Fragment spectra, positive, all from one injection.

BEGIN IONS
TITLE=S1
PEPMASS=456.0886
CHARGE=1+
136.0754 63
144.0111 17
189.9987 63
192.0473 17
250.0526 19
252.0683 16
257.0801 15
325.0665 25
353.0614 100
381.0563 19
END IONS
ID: Likely formula C18H21N3O7S2 ([M+H]+, ion C18H22N3O7S2+). Likely class: Carboxylic acids and derivatives. Confidence 0.95. tR 218 s.
Fragment ions: 136.0754 C8H10NO+; 144.0111 C5H6NO2S+; 192.0473 C10H10NOS+; 250.0526 C12H12NO3S+; 252.0683 C12H14NO3S+; 325.0665 C14H17N2O3S2+; 353.0614 C15H17N2O4S2+; 381.0563 C16H17N2O5S2+

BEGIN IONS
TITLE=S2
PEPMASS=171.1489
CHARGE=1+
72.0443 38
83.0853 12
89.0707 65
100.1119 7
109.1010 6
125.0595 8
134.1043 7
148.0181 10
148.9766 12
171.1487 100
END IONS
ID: Likely formula C9H18N2O ([M+H]+, ion C9H19N2O+). Confidence 0.95. tR 218 s.
Fragment ions: 72.0443 C3H6NO+; 83.0853 C6H11+; 89.0707 C3H9N2O+; 100.1119 C6H14N+; 109.1010 C8H13+; 171.1487 C9H19N2O+ (precursor)

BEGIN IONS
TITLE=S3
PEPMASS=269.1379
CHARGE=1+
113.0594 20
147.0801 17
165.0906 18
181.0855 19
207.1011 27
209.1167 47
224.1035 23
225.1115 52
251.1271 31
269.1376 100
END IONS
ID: Ion formula C14H21O5+; adduct and structure open. Confidence 1.00. tR 218 s.
Fragment ions: 113.0594 C6H9O2+; 147.0801 C10H11O+; 165.0906 C10H13O2+; 181.0855 C10H13O3+; 207.1011 C12H15O3+; 209.1167 C12H17O3+; 224.1035 C12H16O4+•; 225.1115 C12H17O4+; 251.1271 C14H19O4+; 269.1376 C14H21O5+ (precursor)

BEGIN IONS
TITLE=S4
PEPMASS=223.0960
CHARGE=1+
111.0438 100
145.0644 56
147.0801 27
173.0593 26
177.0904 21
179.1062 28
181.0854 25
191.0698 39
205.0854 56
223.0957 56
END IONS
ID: Ion formula C12H15O4+; adduct and structure open. Confidence 1.00. tR 218 s.
Fragment ions: 111.0438 C6H7O2+; 145.0644 C10H9O+; 147.0801 C10H11O+; 173.0593 C11H9O2+; 177.0904 C11H13O2+; 179.1062 C11H15O2+; 181.0854 C10H13O3+; 191.0698 C11H11O3+; 205.0854 C12H13O3+; 223.0957 C12H15O4+ (precursor)

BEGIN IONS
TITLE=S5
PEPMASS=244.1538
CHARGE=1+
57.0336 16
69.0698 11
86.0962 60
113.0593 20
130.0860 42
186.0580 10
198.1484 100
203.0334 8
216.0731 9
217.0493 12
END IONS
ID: Ion formula C12H22NO4+; adduct and structure open. Confidence 0.99. tR 219 s.
Fragment ions: 57.0336 C3H5O+; 69.0698 C5H9+; 86.0962 C5H12N+; 113.0593 C6H9O2+; 130.0860 C6H12NO2+; 198.1484 C11H20NO2+

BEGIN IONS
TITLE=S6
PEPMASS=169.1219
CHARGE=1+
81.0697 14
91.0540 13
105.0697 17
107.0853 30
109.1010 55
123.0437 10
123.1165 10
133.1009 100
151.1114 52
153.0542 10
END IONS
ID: Ion formula C10H17O2+; adduct and structure open. Likely class: Lactones. Confidence 1.00. tR 219 s.
Fragment ions: 81.0697 C6H9+; 91.0540 C7H7+; 105.0697 C8H9+; 107.0853 C8H11+; 109.1010 C8H13+; 123.1165 C9H15+; 133.1009 C10H13+; 151.1114 C10H15O+

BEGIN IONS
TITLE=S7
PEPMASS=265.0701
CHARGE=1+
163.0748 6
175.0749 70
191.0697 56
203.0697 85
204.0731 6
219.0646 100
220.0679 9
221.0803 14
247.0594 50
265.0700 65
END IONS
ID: Likely formula C13H12O6 ([M+H]+, ion C13H13O6+). Confidence 0.95. tR 220 s.
Possible structures for C13H12O6 [M+H]+ (probability): COc1cc(O)c2c(c1)C1OC(=O)CC1(C)OC2=O 0.26; other 0.74
Fragment ions: 163.0748 C10H11O2+; 175.0749 C11H11O2+; 191.0697 C11H11O3+; 203.0697 C12H11O3+; 219.0646 C12H11O4+; 221.0803 C12H13O4+; 247.0594 C13H11O5+; 265.0700 C13H13O6+ (precursor)

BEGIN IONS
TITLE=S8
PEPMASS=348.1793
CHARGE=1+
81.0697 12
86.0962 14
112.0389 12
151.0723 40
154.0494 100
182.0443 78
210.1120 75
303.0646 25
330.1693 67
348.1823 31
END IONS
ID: Ion formula probably C19H26NO5+. Confidence 0.74. tR 220 s.
Fragment ions: 81.0697 C6H9+; 86.0962 C5H12N+; 112.0389 C5H6NO2+; 154.0494 C7H8NO3+; 182.0443 C8H8NO4+; 210.1120 C11H16NO3+; 330.1693 C19H24NO4+; 348.1823 C19H26NO5+ (precursor)

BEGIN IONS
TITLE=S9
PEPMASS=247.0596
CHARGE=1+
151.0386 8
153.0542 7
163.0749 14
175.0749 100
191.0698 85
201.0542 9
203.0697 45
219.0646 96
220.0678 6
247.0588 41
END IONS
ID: Ion formula C13H11O5+; adduct and structure open. Confidence 1.00. tR 221 s.
Fragment ions: 151.0386 C8H7O3+; 163.0749 C10H11O2+; 175.0749 C11H11O2+; 191.0698 C11H11O3+; 201.0542 C12H9O3+; 203.0697 C12H11O3+; 219.0646 C12H11O4+; 247.0588 C13H11O5+ (precursor)

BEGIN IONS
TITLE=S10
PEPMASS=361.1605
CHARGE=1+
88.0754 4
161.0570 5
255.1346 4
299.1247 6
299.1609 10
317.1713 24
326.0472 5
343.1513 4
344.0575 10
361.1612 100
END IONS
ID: Likely formula C18H26O6 ([M+Na]+, ion C18H26NaO6+). Confidence 0.98. tR 222 s.
Fragment ions: 161.0570 C8H10NaO2+; 255.1346 C15H20NaO2+; 299.1247 C16H20NaO4+; 299.1609 C17H24NaO3+; 317.1713 C17H26NaO4+; 343.1513 C18H24NaO5+; 361.1612 C18H26NaO6+ (precursor)

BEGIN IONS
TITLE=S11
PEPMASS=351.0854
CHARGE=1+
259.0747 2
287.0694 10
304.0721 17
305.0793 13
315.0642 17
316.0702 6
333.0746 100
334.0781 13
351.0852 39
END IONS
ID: Ion formula C20H15O6+; adduct and structure open. Confidence 1.00. tR 222 s.
Fragment ions: 287.0694 C19H11O3+; 304.0721 C19H12O4+•; 305.0793 C19H13O4+; 315.0642 C20H11O4+; 333.0746 C20H13O5+; 351.0852 C20H15O6+ (precursor)

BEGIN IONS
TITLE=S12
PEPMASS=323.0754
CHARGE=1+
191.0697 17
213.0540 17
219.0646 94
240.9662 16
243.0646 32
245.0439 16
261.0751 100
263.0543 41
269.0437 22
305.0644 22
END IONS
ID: Likely formula C15H14O8 ([M+H]+, ion C15H15O8+). Confidence 0.99. tR 223 s.
Possible structures for C15H14O8 [M+H]+ (probability): COc1cc(O)c(C(=O)O)c(C2=CC(=O)OC2(C)CC(=O)O)c1 0.32; COc1cc(O)c2c(c1)C1(CC(=O)O)OC(=O)CC1(C)OC2=O 0.08; COc1cc(O)c2c(c1)C(=CC(=O)O)C(C)(CC(=O)O)OC2=O 0.06; other 0.54
Fragment ions: 191.0697 C11H11O3+; 213.0540 C13H9O3+; 219.0646 C12H11O4+; 243.0646 C14H11O4+; 245.0439 C13H9O5+; 261.0751 C14H13O5+; 263.0543 C13H11O6+; 269.0437 C15H9O5+; 305.0644 C15H13O7+

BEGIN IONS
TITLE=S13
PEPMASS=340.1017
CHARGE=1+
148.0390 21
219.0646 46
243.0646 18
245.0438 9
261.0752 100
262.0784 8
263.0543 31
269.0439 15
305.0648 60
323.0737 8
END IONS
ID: Ion formula C15H18NO8+; adduct and structure open. Confidence 1.00. tR 223 s.
Fragment ions: 219.0646 C12H11O4+; 243.0646 C14H11O4+; 245.0438 C13H9O5+; 261.0752 C14H13O5+; 263.0543 C13H11O6+; 269.0439 C15H9O5+; 305.0648 C15H13O7+

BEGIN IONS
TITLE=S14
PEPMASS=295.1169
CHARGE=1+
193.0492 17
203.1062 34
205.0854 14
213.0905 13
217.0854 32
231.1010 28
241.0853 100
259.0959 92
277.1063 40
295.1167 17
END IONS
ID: Ion formula C15H19O6+; adduct and structure open. Confidence 1.00. tR 223 s.
Fragment ions: 193.0492 C10H9O4+; 203.1062 C13H15O2+; 205.0854 C12H13O3+; 213.0905 C14H13O2+; 217.0854 C13H13O3+; 231.1010 C14H15O3+; 241.0853 C15H13O3+; 259.0959 C15H15O4+; 277.1063 C15H17O5+; 295.1167 C15H19O6+ (precursor)

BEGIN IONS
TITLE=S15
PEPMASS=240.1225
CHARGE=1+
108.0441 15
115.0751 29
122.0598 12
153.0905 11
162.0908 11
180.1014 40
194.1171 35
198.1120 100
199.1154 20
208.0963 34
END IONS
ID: Likely formula C12H17NO4 ([M+H]+, ion C12H18NO4+). Confidence 0.97. tR 223 s.
Fragment ions: 108.0441 C6H6NO+; 115.0751 C6H11O2+; 122.0598 C7H8NO+; 153.0905 C9H13O2+; 162.0908 C10H12NO+; 180.1014 C10H14NO2+; 194.1171 C11H16NO2+; 198.1120 C10H16NO3+; 208.0963 C11H14NO3+

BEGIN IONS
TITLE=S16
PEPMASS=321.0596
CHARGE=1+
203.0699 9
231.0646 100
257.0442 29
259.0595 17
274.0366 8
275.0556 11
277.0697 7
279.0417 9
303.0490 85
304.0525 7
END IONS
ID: Ion formula C15H13O8+; adduct and structure open. Likely class: Benzene and substituted derivatives. Confidence 1.00. tR 224 s.
Fragment ions: 203.0699 C12H11O3+; 231.0646 C13H11O4+; 257.0442 C14H9O5+; 259.0595 C14H11O5+; 277.0697 C14H13O6+; 303.0490 C15H11O7+

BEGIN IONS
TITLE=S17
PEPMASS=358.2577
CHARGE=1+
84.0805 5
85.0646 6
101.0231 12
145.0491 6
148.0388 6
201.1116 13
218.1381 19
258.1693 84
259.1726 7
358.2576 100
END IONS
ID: Likely formula C19H35NO5 ([M+H]+, ion C19H36NO5+). Confidence 0.98. tR 224 s.
Possible structures for C19H35NO5 [M+H]+ (probability): CCCCOC(=O)CCC(=O)OCCN1C(C)(C)CC(O)CC1(C)C (in silico) 0.20; CC(C)COC(=O)CCC(=O)OCCN1C(C)(C)CC(O)CC1(C)C (in silico) 0.03; other 0.77
Fragment ions: 84.0805 C5H10N+; 85.0646 C5H9O+; 101.0231 C4H5O3+; 145.0491 C6H9O4+; 148.0388 C8H6NO2+; 201.1116 C10H17O4+; 218.1381 C10H20NO4+; 258.1693 C13H24NO4+; 358.2576 C19H36NO5+ (precursor)

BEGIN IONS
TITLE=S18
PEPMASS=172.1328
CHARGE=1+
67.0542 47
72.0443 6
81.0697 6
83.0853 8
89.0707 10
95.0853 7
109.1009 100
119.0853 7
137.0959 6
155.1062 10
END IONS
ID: Likely formula C9H14O2 ([M+NH4]+, ion C9H18NO2+). Confidence 0.94. tR 225 s.
Fragment ions: 67.0542 C5H7+; 81.0697 C6H9+; 83.0853 C6H11+; 95.0853 C7H11+; 109.1009 C8H13+; 119.0853 C9H11+; 137.0959 C9H13O+; 155.1062 C9H15O2+

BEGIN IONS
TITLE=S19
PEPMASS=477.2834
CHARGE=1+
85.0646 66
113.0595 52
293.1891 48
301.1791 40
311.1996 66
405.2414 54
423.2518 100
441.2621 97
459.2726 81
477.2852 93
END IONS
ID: Ion formula C27H41O7+; adduct and structure open. Confidence 0.95. tR 226 s.
Fragment ions: 85.0646 C5H9O+; 113.0595 C6H9O2+; 301.1791 C19H25O3+; 311.1996 C21H27O2+; 405.2414 C27H33O3+; 423.2518 C27H35O4+; 441.2621 C27H37O5+; 459.2726 C27H39O6+; 477.2852 C27H41O7+ (precursor)

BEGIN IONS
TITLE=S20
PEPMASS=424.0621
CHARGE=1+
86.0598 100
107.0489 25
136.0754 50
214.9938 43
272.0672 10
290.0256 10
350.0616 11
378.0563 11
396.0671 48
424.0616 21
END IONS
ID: Likely formula C17H17N3O6S2 ([M+H]+, ion C17H18N3O6S2+). Confidence 0.88. tR 226 s.
Fragment ions: 86.0598 C4H8NO+; 107.0489 C7H7O+; 136.0754 C8H10NO+; 290.0256 C9H12N3O4S2+; 350.0616 C15H16N3O3S2+; 378.0563 C16H16N3O4S2+; 396.0671 C16H18N3O5S2+; 424.0616 C17H18N3O6S2+ (precursor)

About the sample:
Species: Alternaria
Mass spectrometer: Q Exactive
Preparation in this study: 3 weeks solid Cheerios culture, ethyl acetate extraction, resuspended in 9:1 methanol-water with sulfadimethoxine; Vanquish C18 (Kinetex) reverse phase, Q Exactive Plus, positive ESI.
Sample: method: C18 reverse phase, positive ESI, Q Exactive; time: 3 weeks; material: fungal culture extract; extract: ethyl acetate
Data set: Chemical and Genetic Fungal Diversity
